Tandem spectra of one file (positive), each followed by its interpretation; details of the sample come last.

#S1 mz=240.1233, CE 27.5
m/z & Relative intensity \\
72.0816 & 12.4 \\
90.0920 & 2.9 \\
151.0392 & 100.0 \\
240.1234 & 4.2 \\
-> C12H18NO4+; most likely C12H17NO4 as [M+H]+. No structure assigned. Estimated probability 0.98.
Fragment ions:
- m/z 72.0816 C4H10N+
- m/z 151.0392 C8H7O3+
- m/z 240.1234 C12H18NO4+ (precursor)
Candidates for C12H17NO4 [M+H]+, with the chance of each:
- COc1cc(C(=O)OCC(C)(C)N)ccc1O (in silico): 11%
- COc1cc(C(=O)NC(C)(C)CO)ccc1O: 9%
- not listed: 80%

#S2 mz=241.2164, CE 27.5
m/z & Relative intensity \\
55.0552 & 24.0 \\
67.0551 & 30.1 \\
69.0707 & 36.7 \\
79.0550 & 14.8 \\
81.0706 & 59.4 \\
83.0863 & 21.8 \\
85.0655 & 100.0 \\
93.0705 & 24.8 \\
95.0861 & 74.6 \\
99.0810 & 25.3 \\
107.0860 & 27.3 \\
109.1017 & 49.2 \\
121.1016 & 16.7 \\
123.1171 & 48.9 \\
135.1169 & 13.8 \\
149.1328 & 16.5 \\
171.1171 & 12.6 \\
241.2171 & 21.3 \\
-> Composition C15H29O2+; not identified further. Estimated probability 0.99.
Fragment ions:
- m/z 55.0552 C4H7+
- m/z 67.0551 C5H7+
- m/z 69.0707 C5H9+
- m/z 79.0550 C6H7+
- m/z 81.0706 C6H9+
- m/z 83.0863 C6H11+
- m/z 85.0655 C5H9O+
- m/z 93.0705 C7H9+
- m/z 95.0861 C7H11+
- m/z 99.0810 C6H11O+
- m/z 107.0860 C8H11+
- m/z 109.1017 C8H13+
- m/z 121.1016 C9H13+
- m/z 123.1171 C9H15+
- m/z 241.2171 C15H29O2+ (precursor)

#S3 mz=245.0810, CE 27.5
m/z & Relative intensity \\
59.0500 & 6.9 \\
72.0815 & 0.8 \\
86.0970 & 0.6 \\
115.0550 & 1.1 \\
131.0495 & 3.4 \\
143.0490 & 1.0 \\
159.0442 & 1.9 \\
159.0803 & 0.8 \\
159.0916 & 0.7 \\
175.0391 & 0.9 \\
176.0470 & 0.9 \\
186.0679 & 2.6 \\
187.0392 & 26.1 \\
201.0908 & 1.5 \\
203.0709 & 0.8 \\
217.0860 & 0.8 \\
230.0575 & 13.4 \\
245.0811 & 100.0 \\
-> C14H13O4+; most likely C14H12O4 as [M+H]+. No structure assigned. Class: Coumarins and derivatives. Estimated probability 0.92.
Fragment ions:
- m/z 59.0500 C3H7O+
- m/z 115.0550 C9H7+
- m/z 131.0495 C9H7O+
- m/z 159.0442 C10H7O2+
- m/z 187.0392 C11H7O3+
- m/z 201.0908 C13H13O2+
- m/z 230.0575 C13H10O4+•
- m/z 245.0811 C14H13O4+ (precursor)
Candidates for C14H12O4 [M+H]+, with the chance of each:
- 8-(2-hydroxypropan-2-yl)furo[2,3-h]chromen-2-one, CC(C)(O)c1cc2c(ccc3ccc(=O)oc32)o1: 10%
- CC(C)(O)c1cc2cc3ccc(=O)oc3cc2o1: 9%
- not listed: 81%

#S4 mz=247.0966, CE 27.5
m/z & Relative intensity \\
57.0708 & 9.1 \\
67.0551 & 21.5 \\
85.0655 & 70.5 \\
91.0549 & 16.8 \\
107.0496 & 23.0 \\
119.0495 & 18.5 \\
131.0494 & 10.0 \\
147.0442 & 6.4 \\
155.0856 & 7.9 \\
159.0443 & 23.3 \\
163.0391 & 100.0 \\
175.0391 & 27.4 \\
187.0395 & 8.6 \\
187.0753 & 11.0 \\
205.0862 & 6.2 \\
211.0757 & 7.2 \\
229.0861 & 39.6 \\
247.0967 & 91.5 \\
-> C14H15O4+; most likely C14H14O4 as [M+H]+. No structure assigned. Class: Coumarins and derivatives. Estimated probability 0.95.
Fragment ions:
- m/z 57.0708 C4H9+
- m/z 67.0551 C5H7+
- m/z 85.0655 C5H9O+
- m/z 91.0549 C7H7+
- m/z 107.0496 C7H7O+
- m/z 119.0495 C8H7O+
- m/z 131.0494 C9H7O+
- m/z 147.0442 C9H7O2+
- m/z 155.0856 C12H11+
- m/z 159.0443 C10H7O2+
- m/z 163.0391 C9H7O3+
- m/z 175.0391 C10H7O3+
- m/z 187.0395 C11H7O3+
- m/z 187.0753 C12H11O2+
- m/z 205.0862 C12H13O3+
- m/z 211.0757 C14H11O2+
- m/z 229.0861 C14H13O3+
- m/z 247.0967 C14H15O4+ (precursor)

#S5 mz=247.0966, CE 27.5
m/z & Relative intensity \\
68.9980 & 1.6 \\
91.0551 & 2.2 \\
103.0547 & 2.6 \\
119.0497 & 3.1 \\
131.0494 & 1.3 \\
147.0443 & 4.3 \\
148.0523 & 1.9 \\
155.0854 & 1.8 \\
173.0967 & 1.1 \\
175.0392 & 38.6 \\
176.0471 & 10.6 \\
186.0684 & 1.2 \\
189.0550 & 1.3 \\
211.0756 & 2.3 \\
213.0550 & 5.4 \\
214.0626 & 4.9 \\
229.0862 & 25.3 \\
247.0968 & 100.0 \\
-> C14H14O4, seen as [M+H]+. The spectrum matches Marmesin, CC(C)(O)C1Cc2cc3ccc(=O)oc3cc2O1 (MSI level 2). Compound class: Coumarins and derivatives.
Fragment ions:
- m/z 68.9980 C3HO2+
- m/z 91.0551 C7H7+ benzyl/tropylium
- m/z 103.0547 C8H7+
- m/z 119.0497 C8H7O+
- m/z 131.0494 C9H7O+
- m/z 147.0443 C9H7O2+
- m/z 155.0854 C12H11+
- m/z 173.0967 C12H13O+
- m/z 175.0392 C10H7O3+
- m/z 176.0471 C10H8O3+•
- m/z 189.0550 C11H9O3+
- m/z 211.0756 C14H11O2+
- m/z 213.0550 C13H9O3+
- m/z 214.0626 C13H10O3+•
- m/z 229.0862 C14H13O3+
- m/z 247.0968 C14H15O4+ (precursor)

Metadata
Source given for the study: Ficus carica
MS platform: Q Exactive
Title: Reference metabolome of Ficus carica, several tissues, redundant spectra removed
